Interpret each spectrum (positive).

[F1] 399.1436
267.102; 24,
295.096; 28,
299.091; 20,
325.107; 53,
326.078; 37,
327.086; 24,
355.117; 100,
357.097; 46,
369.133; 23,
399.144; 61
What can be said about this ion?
Composition C22H23O7+; not identified further. Class: Tannins. Energy setting: 27.5.
Fragment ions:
  267.102 C17H15O3+ loss of C5H8O4
  295.096 C18H15O4+ loss of C4H8O3
  299.091 C17H15O5+ loss of C5H8O2
  325.107 C19H17O5+ loss of C3H6O2
  326.078 C18H14O6+•
  327.086 C18H15O6+ loss of C4H8O
  355.117 C20H19O6+ loss of C2H4O
  357.097 C19H17O7+ loss of C3H6
  369.133 C21H21O6+ loss of CH2O
  399.144 C22H23O7+ (precursor)

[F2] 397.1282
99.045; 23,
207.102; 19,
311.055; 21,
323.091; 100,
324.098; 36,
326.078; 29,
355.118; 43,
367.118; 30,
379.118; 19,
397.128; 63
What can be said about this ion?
Composition C22H21O7+; not identified further. Energy setting: 27.5.
Ranked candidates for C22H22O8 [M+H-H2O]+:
  0.11 COc1c2c(cc(CC(C)=O)c1-c1c(CC(C)=O)cc3c(c1OC)OCO3)OCO2
  0.89 other
Fragment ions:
  99.045 C5H7O2+
  207.102 C12H15O3+ loss of C10H6O4
  311.055 C17H11O6+ loss of C5H10O
  323.091 C19H15O5+ loss of C3H6O2
  355.118 C20H19O6+ loss of C2H2O
  367.118 C21H19O6+ loss of CH2O
  379.118 C22H19O6+ loss of H2O
  397.128 C22H21O7+ (precursor)

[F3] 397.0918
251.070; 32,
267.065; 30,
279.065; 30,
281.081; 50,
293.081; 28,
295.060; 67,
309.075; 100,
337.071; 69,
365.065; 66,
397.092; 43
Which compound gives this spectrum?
Composition C21H17O8+; not identified further. Energy setting: 27.5.
Fragment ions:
  251.070 C16H11O3+ loss of C5H6O5
  267.065 C16H11O4+ loss of C5H6O4
  279.065 C17H11O4+ loss of C4H6O4
  281.081 C17H13O4+ loss of C4H4O4
  293.081 C18H13O4+ loss of C3H4O4
  295.060 C17H11O5+ loss of C4H6O3
  309.075 C18H13O5+ loss of C3H4O3
  337.071 C19H13O6+ loss of C2H4O2
  365.065 C20H13O7+ loss of CH4O
  397.092 C21H17O8+ (precursor)

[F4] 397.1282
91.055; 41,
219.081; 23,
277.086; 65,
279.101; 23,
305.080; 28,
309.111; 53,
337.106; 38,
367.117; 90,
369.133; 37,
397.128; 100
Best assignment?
Composition C22H21O7+; not identified further. Energy setting: 27.5.
Fragment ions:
  91.055 C7H7+
  219.081 C16H11O+ loss of C6H10O6
  277.086 C18H13O3+ loss of C4H8O4
  279.101 C18H15O3+ loss of C4H6O4
  305.080 C19H13O4+ loss of C3H8O3
  367.117 C21H19O6+ loss of CH2O
  369.133 C21H21O6+ loss of CO
  397.128 C22H21O7+ (precursor)

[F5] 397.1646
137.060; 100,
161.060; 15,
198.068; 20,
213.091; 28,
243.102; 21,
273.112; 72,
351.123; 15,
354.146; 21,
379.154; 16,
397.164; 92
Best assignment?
Composition C23H25O6+; not identified further. Energy setting: 27.5.
Fragment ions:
  137.060 C8H9O2+
  161.060 C10H9O2+
  198.068 C13H10O2+•
  213.091 C14H13O2+ loss of C9H12O4
  243.102 C15H15O3+ loss of C8H10O3
  273.112 C16H17O4+ loss of C7H8O2
  351.123 C21H19O5+ loss of C2H6O
  354.146 C21H22O5+•
  379.154 C23H23O5+ loss of H2O
  397.164 C23H25O6+ (precursor)

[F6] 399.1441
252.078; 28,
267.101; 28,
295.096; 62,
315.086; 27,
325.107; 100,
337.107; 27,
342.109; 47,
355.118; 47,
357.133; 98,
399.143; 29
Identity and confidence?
Composition C22H23O7+; not identified further. Energy setting: 27.5.
Fragment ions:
  252.078 C16H12O3+•
  267.101 C17H15O3+ loss of C5H8O4
  295.096 C18H15O4+ loss of C4H8O3
  325.107 C19H17O5+ loss of C3H6O2
  337.107 C20H17O5+ loss of C2H6O2
  342.109 C19H18O6+•
  355.118 C20H19O6+ loss of C2H4O
  357.133 C20H21O6+ loss of C2H2O
  399.143 C22H23O7+ (precursor)

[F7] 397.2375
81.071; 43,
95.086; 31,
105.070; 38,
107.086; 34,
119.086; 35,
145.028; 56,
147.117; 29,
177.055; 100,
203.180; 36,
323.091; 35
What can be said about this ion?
Composition C25H33O4+; not identified further. Energy setting: 27.5.
Fragment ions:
  81.071 C6H9+
  95.086 C7H11+
  105.070 C8H9+
  107.086 C8H11+
  119.086 C9H11+
  145.028 C9H5O2+
  147.117 C11H15+
  177.055 C10H9O3+
  203.180 C15H23+ loss of C10H10O4

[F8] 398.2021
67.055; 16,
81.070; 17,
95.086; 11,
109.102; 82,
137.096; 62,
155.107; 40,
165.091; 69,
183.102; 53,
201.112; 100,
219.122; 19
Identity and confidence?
Composition C16H32NO10+; not identified further. Class: Fatty Acyls. Energy setting: 27.5.
Fragment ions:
  67.055 C5H7+
  81.070 C6H9+
  95.086 C7H11+
  109.102 C8H13+
  137.096 C9H13O+
  155.107 C9H15O2+
  165.091 C10H13O2+
  183.102 C10H15O3+
  201.112 C10H17O4+ loss of C6H15NO6
  219.122 C10H19O5+ loss of C6H13NO5

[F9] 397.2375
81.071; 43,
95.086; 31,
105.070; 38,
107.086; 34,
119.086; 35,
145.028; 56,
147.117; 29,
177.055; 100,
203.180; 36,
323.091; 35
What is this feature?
Composition C25H33O4+; not identified further. Energy setting: 27.5.
Fragment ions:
  81.071 C6H9+
  95.086 C7H11+
  105.070 C8H9+
  107.086 C8H11+
  119.086 C9H11+
  145.028 C9H5O2+
  147.117 C11H15+
  177.055 C10H9O3+
  203.180 C15H23+ loss of C10H10O4

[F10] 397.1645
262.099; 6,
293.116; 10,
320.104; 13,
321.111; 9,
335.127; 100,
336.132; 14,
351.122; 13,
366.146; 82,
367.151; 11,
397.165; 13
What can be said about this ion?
Composition C23H25O6+; not identified further. Energy setting: 27.5.
Fragment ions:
  320.104 C20H16O4+•
  335.127 C21H19O4+ loss of C2H6O2
  351.122 C21H19O5+ loss of C2H6O
  366.146 C22H22O5+•
  397.165 C23H25O6+ (precursor)

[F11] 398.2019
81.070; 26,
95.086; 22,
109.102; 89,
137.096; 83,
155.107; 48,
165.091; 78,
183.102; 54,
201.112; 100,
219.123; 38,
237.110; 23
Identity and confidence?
C16H32NO10+; most likely C16H28O10 as [M+NH4]+. No structure assigned. Class: Fatty Acyls. Energy setting: 27.5.
Fragment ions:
  81.070 C6H9+
  95.086 C7H11+
  109.102 C8H13+
  137.096 C9H13O+
  155.107 C9H15O2+
  165.091 C10H13O2+
  183.102 C10H15O3+
  201.112 C10H17O4+ loss of C6H15NO6
  219.123 C10H19O5+ loss of C6H13NO5

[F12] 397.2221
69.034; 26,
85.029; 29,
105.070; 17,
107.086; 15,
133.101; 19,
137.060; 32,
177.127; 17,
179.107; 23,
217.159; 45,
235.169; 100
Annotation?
C21H33O7+; most likely C21H32O7 as [M+H]+. No structure assigned. Energy setting: 27.5.
Fragment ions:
  69.034 C4H5O+
  85.029 C4H5O2+
  105.070 C8H9+
  107.086 C8H11+
  133.101 C10H13+
  137.060 C8H9O2+
  177.127 C12H17O+
  179.107 C11H15O2+
  217.159 C15H21O+ loss of C6H12O6
  235.169 C15H23O2+ loss of C6H10O5

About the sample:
Source given for the study: Schisandra chinensis
MS platform: Q Exactive
Project: Reference metabolome of Schisandra chinensis, several tissues, redundant spectra removed
